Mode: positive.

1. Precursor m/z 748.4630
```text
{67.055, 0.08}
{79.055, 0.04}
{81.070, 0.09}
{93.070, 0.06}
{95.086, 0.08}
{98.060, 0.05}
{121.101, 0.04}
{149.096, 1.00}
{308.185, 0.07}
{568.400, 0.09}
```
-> Composition C41H66NO11+; not identified further. (p = 0.90). Energy setting: 27.5.
Annotated peaks: 568.400 C35H54NO5+ loss of C6H12O6; 308.185 C17H26NO4+; 149.096 C10H13O+; 121.101 C9H13+; 95.086 C7H11+; 93.070 C7H9+; 81.070 C6H9+; 67.055 C5H7+

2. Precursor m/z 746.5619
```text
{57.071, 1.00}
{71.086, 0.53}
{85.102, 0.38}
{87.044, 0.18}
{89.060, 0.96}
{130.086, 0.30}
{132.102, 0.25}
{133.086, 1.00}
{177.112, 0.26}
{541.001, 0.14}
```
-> Composition C37H80NO13+; not identified further. (p = 0.99). Energy setting: 27.5.
Annotated peaks: 177.112 C8H17O4+; 133.086 C6H13O3+; 89.060 C4H9O2+; 87.044 C4H7O2+; 85.102 C6H13+; 71.086 C5H11+; 57.071 C4H9+

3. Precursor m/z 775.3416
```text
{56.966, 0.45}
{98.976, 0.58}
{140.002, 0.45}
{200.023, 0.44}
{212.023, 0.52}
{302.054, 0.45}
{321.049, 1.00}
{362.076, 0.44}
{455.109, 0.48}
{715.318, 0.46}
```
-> Unknown. Energy setting: 27.5.

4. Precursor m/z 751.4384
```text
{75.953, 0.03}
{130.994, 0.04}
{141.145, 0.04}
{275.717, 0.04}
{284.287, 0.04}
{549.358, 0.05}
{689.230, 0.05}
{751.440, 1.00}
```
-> Unassigned. Energy setting: 27.5.

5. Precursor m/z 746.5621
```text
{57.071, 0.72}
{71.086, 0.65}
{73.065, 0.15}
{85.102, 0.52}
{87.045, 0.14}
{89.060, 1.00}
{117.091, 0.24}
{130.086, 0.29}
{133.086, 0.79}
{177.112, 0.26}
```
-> Composition C37H80NO13+; not identified further. Likely class: Organooxygen compounds. (p = 0.99). Energy setting: 27.5.
Annotated peaks: 177.112 C8H17O4+; 133.086 C6H13O3+; 117.091 C6H13O2+; 89.060 C4H9O2+; 87.045 C4H7O2+; 85.102 C6H13+; 73.065 C4H9O+; 71.086 C5H11+; 57.071 C4H9+

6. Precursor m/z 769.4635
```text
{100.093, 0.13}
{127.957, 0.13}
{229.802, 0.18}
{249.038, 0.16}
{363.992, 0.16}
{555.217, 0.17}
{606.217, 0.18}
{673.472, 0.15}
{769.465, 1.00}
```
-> No annotation. Energy setting: 27.5.

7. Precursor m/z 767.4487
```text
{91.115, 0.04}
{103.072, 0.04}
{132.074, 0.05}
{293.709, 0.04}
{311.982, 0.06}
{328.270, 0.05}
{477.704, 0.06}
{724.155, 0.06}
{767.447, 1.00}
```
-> Not annotated. Energy setting: 27.5.

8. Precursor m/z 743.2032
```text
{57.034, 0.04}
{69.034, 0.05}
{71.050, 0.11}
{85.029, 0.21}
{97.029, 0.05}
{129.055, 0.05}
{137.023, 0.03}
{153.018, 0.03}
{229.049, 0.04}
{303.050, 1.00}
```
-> Composition C32H39O20+; not identified further. Likely class: Flavonoids. (p = 1.00). Energy setting: 27.5.
Annotated peaks: 303.050 C15H11O7+; 129.055 C6H9O3+; 97.029 C5H5O2+; 85.029 C4H5O2+; 71.050 C4H7O+; 69.034 C4H5O+

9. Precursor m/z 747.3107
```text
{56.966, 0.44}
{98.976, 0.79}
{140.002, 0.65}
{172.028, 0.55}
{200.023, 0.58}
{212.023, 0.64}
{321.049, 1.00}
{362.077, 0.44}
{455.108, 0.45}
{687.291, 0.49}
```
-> Unassigned. Energy setting: 27.5.

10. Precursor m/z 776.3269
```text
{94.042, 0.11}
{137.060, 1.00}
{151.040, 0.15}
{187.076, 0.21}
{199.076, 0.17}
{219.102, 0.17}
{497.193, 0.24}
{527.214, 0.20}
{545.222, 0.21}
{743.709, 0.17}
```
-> Unassigned. Energy setting: 27.5.

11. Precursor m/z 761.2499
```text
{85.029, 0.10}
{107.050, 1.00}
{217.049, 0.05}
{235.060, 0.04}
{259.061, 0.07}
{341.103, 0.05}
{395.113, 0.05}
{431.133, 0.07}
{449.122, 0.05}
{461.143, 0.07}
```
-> C33H45O20+; most likely C33H44O20 as [M+H]+. No structure assigned. (p = 0.96). Energy setting: 27.5.
Annotated peaks: 431.133 C22H23O9+; 395.113 C22H19O7+; 341.103 C19H17O6+; 259.061 C14H11O5+; 235.060 C12H11O5+; 217.049 C12H9O4+; 107.050 C7H7O+; 85.029 C4H5O2+

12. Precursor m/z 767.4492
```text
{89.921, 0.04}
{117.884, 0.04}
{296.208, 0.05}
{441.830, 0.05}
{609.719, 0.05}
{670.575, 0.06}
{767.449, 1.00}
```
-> Unassigned. Energy setting: 27.5.

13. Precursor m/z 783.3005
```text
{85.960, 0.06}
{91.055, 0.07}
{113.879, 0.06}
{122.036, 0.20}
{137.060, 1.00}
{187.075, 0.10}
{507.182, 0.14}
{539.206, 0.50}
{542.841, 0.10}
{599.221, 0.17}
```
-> No confident match or formula. Energy setting: 27.5.

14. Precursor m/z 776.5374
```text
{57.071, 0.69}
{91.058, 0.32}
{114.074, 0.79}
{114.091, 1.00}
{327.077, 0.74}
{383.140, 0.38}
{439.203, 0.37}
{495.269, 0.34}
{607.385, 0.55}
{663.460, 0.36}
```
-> Unassigned. Energy setting: 27.5.

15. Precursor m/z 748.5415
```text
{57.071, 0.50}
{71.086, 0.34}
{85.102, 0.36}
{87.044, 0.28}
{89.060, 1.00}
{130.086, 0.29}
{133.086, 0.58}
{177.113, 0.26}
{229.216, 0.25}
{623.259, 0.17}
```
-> Composition C36H78NO14+; not identified further. (p = 0.99). Energy setting: 27.5.
Annotated peaks: 229.216 C14H29O2+; 177.113 C8H17O4+; 133.086 C6H13O3+; 89.060 C4H9O2+; 87.044 C4H7O2+; 85.102 C6H13+; 71.086 C5H11+; 57.071 C4H9+

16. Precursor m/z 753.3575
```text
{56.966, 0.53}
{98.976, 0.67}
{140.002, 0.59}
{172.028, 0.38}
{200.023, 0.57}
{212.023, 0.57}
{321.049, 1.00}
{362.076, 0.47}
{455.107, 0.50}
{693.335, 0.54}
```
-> Unknown. Energy setting: 27.5.

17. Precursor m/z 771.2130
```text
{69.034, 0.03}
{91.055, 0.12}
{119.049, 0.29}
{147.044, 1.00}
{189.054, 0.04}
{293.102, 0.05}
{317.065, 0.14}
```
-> Composition C37H39O18+; not identified further. Likely class: Flavonoids. (p = 0.96). Energy setting: 27.5.
Annotated peaks: 317.065 C16H13O7+; 293.102 C15H17O6+; 189.054 C11H9O3+; 147.044 C9H7O2+; 119.049 C8H7O+; 91.055 C7H7+

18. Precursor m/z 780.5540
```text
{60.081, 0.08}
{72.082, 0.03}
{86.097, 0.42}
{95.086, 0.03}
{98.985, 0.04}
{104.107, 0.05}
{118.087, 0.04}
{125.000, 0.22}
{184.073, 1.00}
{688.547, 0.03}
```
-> Fragments are those of a phosphatidylcholine. Mass fits PC 36:5, C44H78NO8P, as [M+H]+. Energy setting: 27.5.
Annotated peaks: 184.073 C5H15NO4P+; 125.000 C2H6O4P+; 118.087 C5H12NO2+; 104.107 C5H14NO+; 86.097 C5H12N+; 60.081 C3H10N+

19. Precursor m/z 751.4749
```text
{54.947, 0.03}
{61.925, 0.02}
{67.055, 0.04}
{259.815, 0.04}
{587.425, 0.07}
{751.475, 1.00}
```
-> No confident match or formula. Energy setting: 27.5.

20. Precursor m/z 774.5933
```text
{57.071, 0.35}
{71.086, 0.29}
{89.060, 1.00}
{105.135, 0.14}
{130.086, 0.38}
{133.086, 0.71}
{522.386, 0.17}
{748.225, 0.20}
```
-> Composition C39H84NO13+; not identified further. (p = 0.97). Energy setting: 27.5.
Annotated peaks: 133.086 C6H13O3+; 89.060 C4H9O2+; 71.086 C5H11+; 57.071 C4H9+

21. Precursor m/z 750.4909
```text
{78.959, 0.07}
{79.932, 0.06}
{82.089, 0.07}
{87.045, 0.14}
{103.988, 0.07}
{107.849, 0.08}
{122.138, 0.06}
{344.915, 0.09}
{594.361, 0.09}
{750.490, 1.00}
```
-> Unknown. Energy setting: 27.5.

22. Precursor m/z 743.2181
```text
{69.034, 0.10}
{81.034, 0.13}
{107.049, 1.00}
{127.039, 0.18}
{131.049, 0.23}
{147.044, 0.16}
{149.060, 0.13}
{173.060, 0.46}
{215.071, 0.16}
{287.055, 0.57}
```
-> Best ion formula, uncertain: C36H39O17+. (p = 0.62). Energy setting: 27.5.
Annotated peaks: 287.055 C15H11O6+; 215.071 C13H11O3+; 173.060 C11H9O2+; 149.060 C9H9O2+; 147.044 C9H7O2+; 131.049 C9H7O+; 127.039 C6H7O3+; 107.049 C7H7O+; 81.034 C5H5O+; 69.034 C4H5O+

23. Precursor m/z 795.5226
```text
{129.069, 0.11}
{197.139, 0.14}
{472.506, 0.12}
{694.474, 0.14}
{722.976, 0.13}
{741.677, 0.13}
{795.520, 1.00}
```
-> No annotation. Energy setting: 27.5.

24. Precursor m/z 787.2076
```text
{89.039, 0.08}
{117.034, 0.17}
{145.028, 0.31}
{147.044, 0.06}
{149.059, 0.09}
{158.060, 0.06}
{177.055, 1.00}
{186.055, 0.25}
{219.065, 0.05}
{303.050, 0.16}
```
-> Composition C37H39O19+; not identified further. (p = 0.95). Energy setting: 27.5.
Annotated peaks: 303.050 C15H11O7+; 219.065 C12H11O4+; 177.055 C10H9O3+; 149.059 C9H9O2+; 147.044 C9H7O2+; 145.028 C9H5O2+; 117.034 C8H5O+; 89.039 C7H5+

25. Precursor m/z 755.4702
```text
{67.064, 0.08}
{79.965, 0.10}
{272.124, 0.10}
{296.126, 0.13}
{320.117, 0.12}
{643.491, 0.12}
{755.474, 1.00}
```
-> Unknown. Energy setting: 27.5.

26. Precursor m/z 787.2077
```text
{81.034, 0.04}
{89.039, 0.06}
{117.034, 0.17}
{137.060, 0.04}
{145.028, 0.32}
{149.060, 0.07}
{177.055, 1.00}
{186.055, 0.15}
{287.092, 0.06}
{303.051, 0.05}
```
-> Composition C37H39O19+; not identified further. (p = 0.95). Energy setting: 27.5.
Annotated peaks: 303.051 C15H11O7+; 287.092 C16H15O5+; 177.055 C10H9O3+; 149.060 C9H9O2+; 145.028 C9H5O2+; 117.034 C8H5O+; 89.039 C7H5+

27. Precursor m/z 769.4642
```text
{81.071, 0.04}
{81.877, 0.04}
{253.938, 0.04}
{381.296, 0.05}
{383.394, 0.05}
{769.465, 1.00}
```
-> Unassigned. Energy setting: 27.5.

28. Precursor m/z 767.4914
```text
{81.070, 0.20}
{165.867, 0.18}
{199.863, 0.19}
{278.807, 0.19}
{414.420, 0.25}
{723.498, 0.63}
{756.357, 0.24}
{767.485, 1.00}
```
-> Unknown. Energy setting: 27.5.

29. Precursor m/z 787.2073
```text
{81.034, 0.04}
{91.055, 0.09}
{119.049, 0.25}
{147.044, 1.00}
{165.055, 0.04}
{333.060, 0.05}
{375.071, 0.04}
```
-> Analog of Variabiloside E (CC1OC(OCC2OC(Oc3c(-c4ccc(O)c(O)c4)oc4cc(O)cc(O)c4c3=O)C(O)C(O)C2OC(=O)C=Cc2ccc(O)cc2)C(O)C(O)C1O); mass difference +30.0106, +CH2O. 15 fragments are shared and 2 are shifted. That gives C37H38O19 ([M+H]+). The link is tentative. Energy setting: 27.5.
Annotated peaks: 333.060 C16H13O8+; 165.055 C9H9O3+; 147.044 C9H7O2+; 119.049 C8H7O+; 91.055 C7H7+; 81.034 C5H5O+

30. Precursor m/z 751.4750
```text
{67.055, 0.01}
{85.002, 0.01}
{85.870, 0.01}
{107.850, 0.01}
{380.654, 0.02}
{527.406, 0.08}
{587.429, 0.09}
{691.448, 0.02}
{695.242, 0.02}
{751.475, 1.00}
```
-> No confident match or formula. Energy setting: 27.5.

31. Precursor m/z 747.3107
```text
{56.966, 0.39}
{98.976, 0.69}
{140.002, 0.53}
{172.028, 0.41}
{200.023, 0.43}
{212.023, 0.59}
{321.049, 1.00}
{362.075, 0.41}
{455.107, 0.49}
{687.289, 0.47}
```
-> Unassigned. Energy setting: 27.5.

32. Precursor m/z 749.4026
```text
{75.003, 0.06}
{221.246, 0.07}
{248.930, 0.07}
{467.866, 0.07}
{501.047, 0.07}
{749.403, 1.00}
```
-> Unassigned. Energy setting: 27.5.

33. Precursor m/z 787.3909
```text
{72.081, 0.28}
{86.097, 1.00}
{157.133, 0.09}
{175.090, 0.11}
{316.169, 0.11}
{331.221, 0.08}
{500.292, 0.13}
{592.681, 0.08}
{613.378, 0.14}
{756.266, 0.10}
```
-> Unknown. Energy setting: 27.5.

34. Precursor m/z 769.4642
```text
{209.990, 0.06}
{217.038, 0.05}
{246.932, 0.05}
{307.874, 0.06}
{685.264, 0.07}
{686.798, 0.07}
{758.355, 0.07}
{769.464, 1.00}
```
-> Not annotated. Energy setting: 27.5.

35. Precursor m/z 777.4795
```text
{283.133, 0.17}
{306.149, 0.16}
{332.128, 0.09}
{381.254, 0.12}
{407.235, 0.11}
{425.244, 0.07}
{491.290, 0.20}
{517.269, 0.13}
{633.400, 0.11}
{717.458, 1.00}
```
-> No annotation. Energy setting: 27.5.

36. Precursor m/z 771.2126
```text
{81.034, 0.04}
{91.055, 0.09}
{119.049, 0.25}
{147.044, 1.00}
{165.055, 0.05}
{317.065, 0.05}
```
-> Composition C37H39O18+; not identified further. (p = 0.96). Energy setting: 27.5.
Annotated peaks: 317.065 C16H13O7+; 165.055 C9H9O3+; 147.044 C9H7O2+; 119.049 C8H7O+; 91.055 C7H7+

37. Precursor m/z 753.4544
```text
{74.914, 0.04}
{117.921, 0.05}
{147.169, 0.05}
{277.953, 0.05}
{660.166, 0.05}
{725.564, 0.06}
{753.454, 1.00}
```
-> Unknown. Energy setting: 27.5.

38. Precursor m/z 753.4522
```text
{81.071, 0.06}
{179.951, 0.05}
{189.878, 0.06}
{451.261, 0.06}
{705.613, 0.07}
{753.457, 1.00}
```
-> Not annotated. Energy setting: 27.5.

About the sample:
Organism listed for the study: Ginkgo biloba
Mass spectrometer: Q Exactive
Dataset: Reference metabolome of Ginkgo biloba, several tissues, redundant spectra removed
